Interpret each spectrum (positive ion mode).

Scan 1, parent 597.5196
115.0866:100[C5H11N2O+] 597.5200:60[precursor] 70.0648:32[C4H8N+] 116.0706:21[C5H10NO2+] 133.0973:7[C5H13N2O2+] 116.0890:5 338.2694:5[C20H36NO3+] 324.2548:3 83.0852:3 141.0659:3 337.2850:3 97.0757:2 159.0759:2
ID: Ion C35H69N2O5+, likely [M+H]+ of C35H68N2O5; structure open. Likely class: Carboxylic acids and derivatives. Estimated probability 0.99. Retention time: 1296 s.
Possible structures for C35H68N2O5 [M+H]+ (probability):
- CCCCCCCCCCCCCCCC(=O)OC(CCCCCCCCCCC)CC(=O)NC(CCCN)C(=O)O (in silico): 0.17
- CCCCCCCCCCCCCCCC(=O)OC(CCCCCC)CCCCCCC(=O)NC(CCCN)C(=O)O: 0.13
- not listed: 0.70

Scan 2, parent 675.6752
338.3416:100[C22H44NO+] 339.3449:22 115.0867:11[C5H11N2O+] 97.1008:7[C7H13+] 321.3156:7[C22H41O+] 83.0852:6[C6H11+] 95.0852:5[C7H11+] 111.1168:4[C8H15+] 303.3043:4[C22H39+] 109.1008:4 135.1169:4 114.0910:4 121.1009:3 81.0695:3 128.1072:3 70.0650:3 149.1323:3 142.1223:2 100.0759:2 85.1008:2 111.0800:2 125.0965:2
ID: Ion formula C44H87N2O2+; adduct and structure open. Likely class: Fatty Acyls. Estimated probability 0.99. Retention time: 1133 s.

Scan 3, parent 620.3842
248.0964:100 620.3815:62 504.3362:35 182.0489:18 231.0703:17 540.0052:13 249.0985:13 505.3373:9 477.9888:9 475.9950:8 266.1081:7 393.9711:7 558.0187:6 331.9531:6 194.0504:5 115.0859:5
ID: No annotation. Retention time: 1100 s.

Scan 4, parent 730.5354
589.5186:100[C38H69O4+] 730.5370:62[precursor] 95.0854:40[C7H11+] 590.5215:36 83.0851:27[C6H11+] 97.1009:24[C7H13+] 109.1010:24[C8H13+] 115.0868:23 121.1010:23[C9H13+] 81.0697:22[C6H9+] 135.1167:21[C10H15+] 111.1164:14[C8H15+] 123.1165:13[C9H15+] 149.1322:12[C11H17+] 251.2369:12[C17H31O+] 265.2527:10[C18H33O+] 69.0694:10[C5H9+] 107.0853:9[C8H11+] 294.2789:8[C19H36NO+] 237.2211:8[C16H29O+] 591.5245:8 280.2649:8[C18H34NO+]
ID: PE 35:2, C40H76NO8P, [M+H]+; phosphatidylethanolamine by its class-specific fragments. Retention time: 1293 s.

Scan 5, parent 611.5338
115.0866:100[C5H11N2O+] 611.5356:56[precursor] 70.0648:30[C4H8N+] 116.0706:22[C5H10NO2+] 133.0972:7[C5H13N2O2+] 338.2689:6[C20H36NO3+] 116.0886:5 337.2856:4 159.0771:4 83.0858:3 141.0663:3 352.2867:3 97.0765:3 355.2967:2 97.1014:2 113.0709:2 319.2749:2
ID: Ion C36H71N2O5+, likely [M+H]+ of C36H70N2O5; structure open. Estimated probability 1.00. Retention time: 1355 s.
Possible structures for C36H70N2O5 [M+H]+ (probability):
- CCCCCCCCCCCCCCCC(=O)OC(CCCCCCC)CCCCCCC(=O)NC(CCCN)C(=O)O: 0.09
- CCCCCCCCCCCCCCCC(=O)OC(CCCCCCCCCCCC)CC(=O)NC(CCCN)C(=O)O (in silico): 0.06
- not listed: 0.85

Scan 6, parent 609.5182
115.0866:100[C5H11N2O+] 609.5187:58[precursor] 70.0648:30[C4H8N+] 116.0706:28[C5H10NO2+] 133.0974:7[C5H13N2O2+] 116.0891:7 338.2701:4[C20H36NO3+] 159.0763:4 95.0850:3 337.2867:3 97.1010:3 109.1015:3 113.0715:2 223.2085:2 141.0658:2 81.0699:2 97.0756:2
ID: Ion C36H69N2O5+, likely [M+H]+ of C36H68N2O5; structure open. Likely class: Carboxylic acids and derivatives. Estimated probability 0.99. Retention time: 1255 s.
Possible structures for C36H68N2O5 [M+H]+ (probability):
- CCCCCCC=CCCCCCCCC(=O)OC(CCCCCCC)CCCCCCC(=O)NC(CCCN)C(=O)O: 0.15
- CCCCCC=CCCCCCCCC(=O)OC(CCCCCCCC)CCCCCCC(=O)NC(CCCN)C(=O)O: 0.04
- CCCCCCC=CCCCCCCCC(=O)OC(CCCCCCCCCCCC)CC(=O)NC(CCCN)C(=O)O (in silico): 0.04
- CCCCCCC=CCCCCCCCC(=O)OC(CCCCCCCC)CCCCCC(=O)NC(CCCN)C(=O)O (in silico): 0.03
- not listed: 0.74

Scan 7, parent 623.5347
115.0866:100[C5H11N2O+] 623.5347:52[precursor] 70.0646:29[C4H8N+] 116.0707:21[C5H10NO2+] 133.0976:8[C5H13N2O2+] 622.0289:7 116.0878:5 159.0764:4[C6H11N2O3+] 95.0850:3 352.2839:3 97.1011:2 141.0660:2 83.0856:2 97.0757:2 81.0696:2 350.2704:2
ID: Ion C37H71N2O5+, likely [M+H]+ of C37H70N2O5; structure open. Estimated probability 0.98. Retention time: 1299 s.
Possible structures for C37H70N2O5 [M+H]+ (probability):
- CCCCCCC=CCCCCCCCC(=O)OC(CCCCCCCCCCCCC)CC(=O)NC(CCCN)C(=O)O (in silico): 0.12
- CCCCCCC=CCCCCCCCC(=O)OC(CCCCCCCC)CCCCCCC(=O)NC(CCCN)C(=O)O: 0.10
- CCCCCCC=CCCCCCCCC(=O)OC(CCCCCCC)CCCCCCCC(=O)NC(CCCN)C(=O)O (in silico): 0.03
- not listed: 0.75

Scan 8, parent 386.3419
105.0698:100[C8H9+] 386.3412:52[precursor] 122.0962:13[C8H12N+] 106.0733:7 83.0851:5[C6H11+] 79.0539:3[C6H7+] 103.0538:3[C8H7+] 95.0854:2[C7H11+]
ID: [M+H]+ of FA 18:1 amide of phenethylamine, C26H43NO; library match, given at the level the spectrum supports. Retention time: 1096 s.

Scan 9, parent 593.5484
297.2786:100[C19H37O2+] 265.2525:58[C18H33O+] 247.2419:36[C18H31+] 298.2824:21 135.1171:20[C10H15+] 149.1326:19[C11H17+] 121.1005:17[C9H13+] 97.1015:14[C7H13+] 95.0851:13[C7H11+] 81.0692:13[C6H9+] 111.1175:11[C8H15+] 109.1007:9[C8H13+] 83.0855:9[C6H11+] 266.2565:9 93.0702:8[C7H9+] 125.0958:7[C8H13O+] 97.0647:7[C6H9O+] 107.0854:7[C8H11+] 163.1478:7[C12H19+] 177.1655:7 123.1159:7[C9H15+] 191.1799:6[C14H23+]
ID: Ion formula C38H73O4+; adduct and structure open. Estimated probability 0.98. Retention time: 1158 s.

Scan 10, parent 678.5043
537.4877:100[C34H65O4+] 538.4913:33 678.5059:25[precursor] 95.0853:23[C7H11+] 115.0866:21 109.1011:15[C8H13+] 85.1009:11[C6H13+] 81.0697:11[C6H9+] 123.1169:9[C9H15+] 83.0853:9[C6H11+] 97.1011:8[C7H13+] 268.2643:8[C17H34NO+] 71.0851:7[C5H11+] 539.4941:6 239.2373:6[C16H31O+] 137.1323:5[C10H17+] 111.1165:5[C8H15+] 70.0651:4[C4H8N+] 116.0706:4[C5H10NO2+] 299.2581:4 313.2740:3 69.0695:3
ID: Lipid: PE 31:0 (C36H72NO8P, [M+H]+). Retention time: 1177 s.

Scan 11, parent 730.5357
589.5195:100[C38H69O4+] 730.5381:59[precursor] 95.0854:41[C7H11+] 590.5229:35 83.0855:29[C6H11+] 81.0698:27[C6H9+] 135.1173:25[C10H15+] 97.1012:24[C7H13+] 121.1014:22[C9H13+] 109.1012:21[C8H13+] 111.1168:15[C8H15+] 115.0868:13 123.1171:13[C9H15+] 251.2375:11[C17H31O+] 149.1333:11[C11H17+] 265.2539:11[C18H33O+] 294.2802:9[C19H36NO+] 69.0698:9[C5H9+] 93.0696:9[C7H9+] 107.0854:7[C8H11+] 591.5256:7 137.1329:7[C10H17+]
ID: Lipid: PE 35:2 (C40H76NO8P, [M+H]+). Retention time: 1262 s.

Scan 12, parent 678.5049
537.4869:100[C34H65O4+] 538.4908:33 678.5063:27[precursor] 95.0852:24[C7H11+] 109.1011:15[C8H13+] 85.1009:14[C6H13+] 81.0695:12[C6H9+] 83.0853:10[C6H11+] 123.1167:9[C9H15+] 71.0854:9[C5H11+] 97.1012:9[C7H13+] 268.2643:8[C17H34NO+] 115.0867:8 239.2363:6[C16H31O+] 539.4945:6 137.1325:5[C10H17+] 111.1169:5[C8H15+] 197.0811:4[C10H13O4+] 299.2586:4[C18H35O3+] 99.1170:4 313.2734:3 69.0694:3
ID: Lipid: PE 31:0 (C36H72NO8P, [M+H]+). Retention time: 1222 s.

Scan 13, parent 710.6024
115.0863:100[C5H11N2O+] 710.6019:62[precursor] 70.0649:13[C4H8N+] 351.3006:9[C21H39N2O2+] 337.2857:6[C20H37N2O2+] 116.0893:5 141.0656:5[C6H9N2O2+] 333.2904:5[C21H37N2O+] 104.0701:4 201.1234:4 319.2735:3 237.2199:3 437.3366:3 369.3111:3 223.2056:2 200.1390:2
ID: Ion formula C41H80N3O6+; adduct and structure open. Estimated probability 0.91. Retention time: 1409 s.

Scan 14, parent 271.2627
271.2638:100[precursor] 103.0754:11[C5H11O2+] 117.0908:5[C6H13O2+] 95.0856:4[C7H11+] 83.0858:4[C6H11+] 97.1013:4[C7H13+] 97.0650:3[C6H9O+] 81.0698:3[C6H9+] 71.0855:3[C5H11+] 69.0697:2[C5H9+] 89.0596:2 85.1011:2[C6H13+] 121.1020:2[C9H13+] 111.0807:2[C7H11O+] 125.0966:1[C8H13O+] 93.0700:1[C7H9+] 109.1016:1[C8H13+] 73.0645:1[C4H9O+] 135.1163:1[C10H15+] 153.1284:1 149.1316:1[C11H17+] 83.0486:1[C5H7O+]
ID: Ion C17H35O2+, likely [M+H]+ of C17H34O2; structure open. Estimated probability 0.97. Retention time: 1148 s.

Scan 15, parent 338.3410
338.3423:100[precursor] 321.3161:19[C22H41O+] 83.0855:17[C6H11+] 97.1013:14[C7H13+] 95.0857:9[C7H11+] 69.0696:8[C5H9+] 100.0759:7[C5H10NO+] 303.3051:7[C22H39+] 81.0700:7[C6H9+] 93.0698:6[C7H9+] 114.0915:6[C6H12NO+] 97.0650:6[C6H9O+] 109.1014:6[C8H13+] 121.1012:5[C9H13+] 135.1173:5[C10H15+] 111.0805:5[C7H11O+] 111.1171:5[C8H15+] 107.0860:4[C8H11+] 322.3204:4 86.0599:4[C4H8NO+] 71.0852:3[C5H11+] 128.1072:3[C7H14NO+]
ID: Ion formula C22H44NO+; adduct and structure open. Estimated probability 1.00. Retention time: 1147 s.

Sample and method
Organism: Vibrio coralliilyticus
Mass spectrometer: impact II
Sample metadata: material: bacterial culture from coral isolate; extract: fresh (wet) material
Repository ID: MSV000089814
